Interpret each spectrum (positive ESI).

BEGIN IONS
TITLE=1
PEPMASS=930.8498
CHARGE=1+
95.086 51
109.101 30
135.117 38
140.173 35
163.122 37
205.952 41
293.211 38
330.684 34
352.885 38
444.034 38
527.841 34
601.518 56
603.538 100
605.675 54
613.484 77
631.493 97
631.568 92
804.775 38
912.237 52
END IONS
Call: triacylglycerol; TG 56:3; C59H108O6; [M+NH4]+. Retention time: 856 s. Energy setting: 35.
Annotated peaks: 95.086 C7H11+; 109.101 C8H13+; 293.211 C18H29O3+; 601.518 C39H69O4+; 631.568 C41H75O4+; 804.775 C56H100O2+•

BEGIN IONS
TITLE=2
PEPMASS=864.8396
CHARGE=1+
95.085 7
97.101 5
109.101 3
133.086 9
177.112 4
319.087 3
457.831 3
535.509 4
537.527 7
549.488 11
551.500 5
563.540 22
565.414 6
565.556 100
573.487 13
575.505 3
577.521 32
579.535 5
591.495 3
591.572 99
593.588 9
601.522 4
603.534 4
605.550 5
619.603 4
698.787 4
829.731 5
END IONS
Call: Tentative composition C55H110NO5+. Retention time: 852 s. Energy setting: 35.
Annotated peaks: 95.085 C7H11+; 97.101 C7H13+; 535.509 C35H67O3+; 563.540 C37H71O3+; 565.556 C37H73O3+; 579.535 C37H71O4+; 591.572 C39H75O3+; 593.588 C39H77O3+; 619.603 C41H79O3+

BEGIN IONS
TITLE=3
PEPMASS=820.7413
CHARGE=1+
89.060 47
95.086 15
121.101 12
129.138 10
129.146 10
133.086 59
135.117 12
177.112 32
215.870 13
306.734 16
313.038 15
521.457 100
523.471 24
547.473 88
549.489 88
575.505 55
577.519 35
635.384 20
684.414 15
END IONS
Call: Level 3: TG 48:2 | C51H94O6 | [M+NH4]+. Sum composition; the individual chains are not resolved. Retention time: 859 s. Energy setting: 35.
Annotated peaks: 95.086 C7H11+; 521.457 C33H61O4+; 523.471 C33H63O4+; 547.473 C35H63O4+; 549.489 C35H65O4+; 575.505 C37H67O4+; 577.519 C37H69O4+

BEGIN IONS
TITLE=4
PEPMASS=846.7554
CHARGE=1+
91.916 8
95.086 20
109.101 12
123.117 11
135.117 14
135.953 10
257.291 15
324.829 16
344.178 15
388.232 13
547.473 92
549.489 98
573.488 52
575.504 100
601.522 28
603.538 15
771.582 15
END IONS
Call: Level 3: TG 50:3 | C53H96O6 | [M+NH4]+. Retention time: 856 s. Energy setting: 35.
Annotated peaks: 95.086 C7H11+; 109.101 C8H13+; 123.117 C9H15+; 547.473 C35H63O4+; 549.489 C35H65O4+; 573.488 C37H65O4+; 575.504 C37H67O4+

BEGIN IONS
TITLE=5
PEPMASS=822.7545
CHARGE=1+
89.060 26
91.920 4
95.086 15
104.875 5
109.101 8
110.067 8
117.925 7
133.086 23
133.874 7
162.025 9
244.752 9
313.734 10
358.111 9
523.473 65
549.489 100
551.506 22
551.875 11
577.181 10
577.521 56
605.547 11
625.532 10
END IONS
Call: C51H100NO6+; most likely C51H96O6 as [M+NH4]+. No structure assigned. Likely class: Glycerolipids. Retention time: 857 s. Energy setting: 35.
Annotated peaks: 95.086 C7H11+; 109.101 C8H13+; 523.473 C33H63O4+; 549.489 C35H65O4+; 551.506 C35H67O4+; 577.521 C37H69O4+

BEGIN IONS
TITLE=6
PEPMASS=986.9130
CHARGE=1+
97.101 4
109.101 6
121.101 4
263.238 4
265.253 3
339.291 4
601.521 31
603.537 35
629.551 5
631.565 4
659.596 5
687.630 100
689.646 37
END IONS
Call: triacylglycerol; TG 60:3; C63H116O6; [M+NH4]+. Retention time: 858 s. Energy setting: 35.
Annotated peaks: 109.101 C8H13+; 339.291 C21H39O3+; 601.521 C39H69O4+; 603.537 C39H71O4+; 629.551 C41H73O4+; 659.596 C43H79O4+; 687.630 C45H83O4+; 689.646 C45H85O4+

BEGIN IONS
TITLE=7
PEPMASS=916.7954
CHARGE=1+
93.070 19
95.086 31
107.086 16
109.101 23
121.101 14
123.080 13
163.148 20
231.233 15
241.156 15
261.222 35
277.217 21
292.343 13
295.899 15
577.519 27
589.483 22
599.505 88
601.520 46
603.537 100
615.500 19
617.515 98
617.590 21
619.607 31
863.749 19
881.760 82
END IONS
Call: Ion formula C57H106NO7+; adduct and structure open. Likely class: Glycerolipids. Retention time: 852 s. Energy setting: 35.
Annotated peaks: 93.070 C7H9+; 95.086 C7H11+; 107.086 C8H11+; 109.101 C8H13+; 123.080 C8H11O+; 163.148 C12H19+; 261.222 C18H29O+; 277.217 C18H29O2+; 577.519 C37H69O4+; 589.483 C37H65O5+; 599.505 C39H67O4+; 601.520 C39H69O4+; 603.537 C39H71O4+; 615.500 C39H67O5+; 617.515 C39H69O5+; 619.607 C44H77N+•; 863.749 C57H99O5+ (2 H2O + NH3 lost); 881.760 C57H101O6+ (H2O + NH3 lost)

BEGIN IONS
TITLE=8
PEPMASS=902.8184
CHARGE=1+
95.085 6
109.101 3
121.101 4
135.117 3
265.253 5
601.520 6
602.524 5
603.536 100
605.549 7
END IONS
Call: Lipid: TG 54:3 (C57H104O6, [M+NH4]+). Retention time: 852 s. Energy setting: 35.
Annotated peaks: 95.085 C7H11+; 265.253 C18H33O+; 601.520 C39H69O4+; 603.536 C39H71O4+; 605.549 C39H73O4+

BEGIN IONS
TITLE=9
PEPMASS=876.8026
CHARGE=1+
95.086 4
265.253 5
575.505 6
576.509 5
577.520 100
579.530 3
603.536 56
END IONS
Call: Lipid: TG 52:2 (C55H102O6, [M+NH4]+). Sum composition; the individual chains are not resolved. Retention time: 856 s. Energy setting: 35.
Annotated peaks: 95.086 C7H11+; 265.253 C18H33O+; 575.505 C37H67O4+; 577.520 C37H69O4+; 603.536 C39H71O4+

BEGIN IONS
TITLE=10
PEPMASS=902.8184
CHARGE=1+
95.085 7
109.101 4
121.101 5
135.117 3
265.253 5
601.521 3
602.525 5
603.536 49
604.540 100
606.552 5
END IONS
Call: Level 3: TG 54:3 | C57H104O6 | [M+NH4]+. Only the total of carbons and double bonds is known. Retention time: 859 s. Energy setting: 35.
Annotated peaks: 95.085 C7H11+; 109.101 C8H13+; 265.253 C18H33O+; 603.536 C39H71O4+

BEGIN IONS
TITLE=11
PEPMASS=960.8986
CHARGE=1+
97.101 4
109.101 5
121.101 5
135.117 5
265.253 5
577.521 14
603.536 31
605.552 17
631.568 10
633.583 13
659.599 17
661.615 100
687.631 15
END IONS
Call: [M+NH4]+ of TG 58:2, C61H114O6 (rule-based lipid annotation). Sum composition; the individual chains are not resolved. Retention time: 855 s. Energy setting: 35.
Annotated peaks: 97.101 C7H13+; 109.101 C8H13+; 265.253 C18H33O+; 577.521 C37H69O4+; 603.536 C39H71O4+; 605.552 C39H73O4+; 631.568 C41H75O4+; 633.583 C41H77O4+; 659.599 C43H79O4+; 661.615 C43H81O4+; 687.631 C45H83O4+

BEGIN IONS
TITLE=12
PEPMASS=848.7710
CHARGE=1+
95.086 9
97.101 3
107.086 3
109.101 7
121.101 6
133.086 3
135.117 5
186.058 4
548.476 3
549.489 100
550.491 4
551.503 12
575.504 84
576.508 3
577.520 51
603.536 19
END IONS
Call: Level 3: TG 50:2 | C53H98O6 | [M+NH4]+. Sum composition; the individual chains are not resolved. Retention time: 857 s. Energy setting: 35.
Annotated peaks: 95.086 C7H11+; 109.101 C8H13+; 549.489 C35H65O4+; 551.503 C35H67O4+; 575.504 C37H67O4+; 577.520 C37H69O4+; 603.536 C39H71O4+

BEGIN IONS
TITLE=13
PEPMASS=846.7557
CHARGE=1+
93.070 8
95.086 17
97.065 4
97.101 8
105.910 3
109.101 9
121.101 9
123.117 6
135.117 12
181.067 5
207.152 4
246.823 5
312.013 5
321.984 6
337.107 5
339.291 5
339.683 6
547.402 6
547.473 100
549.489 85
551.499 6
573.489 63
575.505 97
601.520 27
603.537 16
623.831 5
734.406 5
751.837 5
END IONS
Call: triacylglycerol; TG 50:3; C53H96O6; [M+NH4]+. Only the total of carbons and double bonds is known. Retention time: 853 s. Energy setting: 35.
Annotated peaks: 93.070 C7H9+; 95.086 C7H11+; 97.101 C7H13+; 109.101 C8H13+; 123.117 C9H15+; 339.291 C21H39O3+; 547.473 C35H63O4+; 549.489 C35H65O4+; 573.489 C37H65O4+; 575.505 C37H67O4+; 601.520 C39H69O4+; 603.537 C39H71O4+

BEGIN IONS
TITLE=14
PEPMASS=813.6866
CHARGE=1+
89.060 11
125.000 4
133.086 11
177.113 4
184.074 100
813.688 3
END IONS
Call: [M+H]+ of SM 42:2;O2, C47H93N2O6P. Retention time: 857 s. Energy setting: 35.
Annotated peaks: 184.074 C5H15NO4P+; 813.688 precursor

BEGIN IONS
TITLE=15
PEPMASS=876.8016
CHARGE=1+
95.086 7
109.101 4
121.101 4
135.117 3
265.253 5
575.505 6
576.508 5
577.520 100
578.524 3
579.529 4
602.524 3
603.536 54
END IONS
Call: [M+NH4]+ of TG 52:2, C55H102O6 (rule-based lipid annotation). Retention time: 854 s. Energy setting: 35.
Annotated peaks: 95.086 C7H11+; 265.253 C18H33O+; 575.505 C37H67O4+; 577.520 C37H69O4+; 603.536 C39H71O4+

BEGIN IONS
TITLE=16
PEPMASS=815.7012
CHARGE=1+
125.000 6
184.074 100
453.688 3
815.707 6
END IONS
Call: SM 42:1;O2, C47H95N2O6P, [M+H]+; sphingomyelin by its class-specific fragments. Only the total of carbons and double bonds is known. Retention time: 855 s. Energy setting: 35.
Annotated peaks: 125.000 C2H6O4P+; 184.074 C5H15NO4P+; 815.707 precursor

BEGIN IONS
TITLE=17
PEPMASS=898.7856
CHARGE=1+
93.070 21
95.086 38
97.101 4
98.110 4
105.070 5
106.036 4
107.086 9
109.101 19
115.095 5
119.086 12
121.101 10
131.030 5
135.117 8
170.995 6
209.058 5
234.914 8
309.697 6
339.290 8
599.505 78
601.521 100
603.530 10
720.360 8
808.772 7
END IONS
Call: C57H104NO6+; most likely C57H100O6 as [M+NH4]+. No structure assigned. Likely class: Glycerolipids. Retention time: 853 s. Energy setting: 35.
Annotated peaks: 93.070 C7H9+; 95.086 C7H11+; 105.070 C8H9+; 107.086 C8H11+; 109.101 C8H13+; 119.086 C9H11+; 339.290 C21H39O3+; 599.505 C39H67O4+; 601.521 C39H69O4+

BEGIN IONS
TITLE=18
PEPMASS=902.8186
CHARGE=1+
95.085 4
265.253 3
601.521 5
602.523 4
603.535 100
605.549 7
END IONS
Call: triacylglycerol; TG 54:3; C57H104O6; [M+NH4]+. Retention time: 855 s. Energy setting: 35.
Annotated peaks: 601.521 C39H69O4+; 603.535 C39H71O4+; 605.549 C39H73O4+

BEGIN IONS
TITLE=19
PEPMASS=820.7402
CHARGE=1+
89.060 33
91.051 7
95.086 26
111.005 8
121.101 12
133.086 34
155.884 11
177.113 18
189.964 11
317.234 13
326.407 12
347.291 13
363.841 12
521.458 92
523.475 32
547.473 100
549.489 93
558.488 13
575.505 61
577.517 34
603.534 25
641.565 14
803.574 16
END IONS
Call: Level 3: TG 48:2 | C51H94O6 | [M+NH4]+. Retention time: 854 s. Energy setting: 35.
Annotated peaks: 95.086 C7H11+; 317.234 C20H31NO2+•; 521.458 C33H61O4+; 523.475 C33H63O4+; 547.473 C35H63O4+; 549.489 C35H65O4+; 575.505 C37H67O4+; 577.517 C37H69O4+; 603.534 C39H71O4+

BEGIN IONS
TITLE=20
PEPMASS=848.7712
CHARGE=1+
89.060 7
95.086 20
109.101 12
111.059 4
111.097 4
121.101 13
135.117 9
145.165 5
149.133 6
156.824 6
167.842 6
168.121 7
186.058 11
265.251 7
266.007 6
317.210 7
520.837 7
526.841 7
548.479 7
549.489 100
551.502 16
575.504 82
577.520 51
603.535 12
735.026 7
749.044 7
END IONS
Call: triacylglycerol; TG 50:2; C53H98O6; [M+NH4]+. Retention time: 854 s. Energy setting: 35.
Annotated peaks: 95.086 C7H11+; 109.101 C8H13+; 149.133 C11H17+; 317.210 C20H29O3+; 549.489 C35H65O4+; 551.502 C35H67O4+; 575.504 C37H67O4+; 577.520 C37H69O4+; 603.535 C39H71O4+

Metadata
Organism or sample type: Homo sapiens
MS platform: Obitrap ID-X Tribrid
This injection: method: reversed-phase C18, positive ESI, lipidomics; material: tibial bone; time: 2-10 days (fresh, pre-placement); clinical group: deceased body donor; decomposition stage: Fresh
Dataset: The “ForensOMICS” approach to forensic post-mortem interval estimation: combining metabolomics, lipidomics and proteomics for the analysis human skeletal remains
